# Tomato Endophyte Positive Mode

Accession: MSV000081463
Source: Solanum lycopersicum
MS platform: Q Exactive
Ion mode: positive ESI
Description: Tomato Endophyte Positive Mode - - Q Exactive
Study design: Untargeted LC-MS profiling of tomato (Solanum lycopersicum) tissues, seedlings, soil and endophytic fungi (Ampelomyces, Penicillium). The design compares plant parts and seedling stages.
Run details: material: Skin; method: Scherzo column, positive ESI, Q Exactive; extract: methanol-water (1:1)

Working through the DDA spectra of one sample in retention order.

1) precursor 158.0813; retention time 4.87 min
strong (>30%): 84.0446 [C4H6NO+ loss of C3H6O2] 112.0758 [C6H10NO+ loss of CH2O2]
medium (5-30%): 158.0815 [precursor] 116.0707 [C5H10NO2+ loss of C2H2O] 98.0602 [C5H8NO+ loss of C2H4O2] 114.0551 [C5H8NO2+ loss of C2H4O] 140.0707 [C7H10NO2+ loss of H2O] 130.0653
weak (<5%): 140.1071 70.0655 [C4H8N+ loss of C3H4O3] 112.0111 84.0810 [C5H10N+ loss of C2H2O3] 140.0062 112.1121 87.0442
The ion is C7H12NO3+. (p = 0.99)

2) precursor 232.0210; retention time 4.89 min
strong (>30%): 232.0212 [precursor] 186.0155 [C6H8N3S2+ loss of CH2O2] 127.0325 [C5H7N2S+]
medium (5-30%): 72.0811 [C4H10N+] 173.0382 [C6H9N2O2S+ loss of CHNS] 189.0051
weak (<5%): 86.0060 [C3H4NS+] 103.0326 [C3H7N2S+] 88.0394 [C3H6NO2+] 87.0442 [C4H7O2+] 111.0021 [C4H3N2S+] 86.0966 100.0216 [C4H6NS+] 156.9974 166.0027
C7H10N3O2S2+; most likely C7H9N3O2S2 as [M+H]+. No structure assigned. (p = 0.84)

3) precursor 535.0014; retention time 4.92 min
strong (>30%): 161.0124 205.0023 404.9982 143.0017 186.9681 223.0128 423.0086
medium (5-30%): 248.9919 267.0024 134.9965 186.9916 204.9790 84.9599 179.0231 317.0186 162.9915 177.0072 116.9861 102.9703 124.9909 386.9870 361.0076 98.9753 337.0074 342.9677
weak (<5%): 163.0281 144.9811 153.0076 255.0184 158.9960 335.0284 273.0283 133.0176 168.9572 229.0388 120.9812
Not annotated.
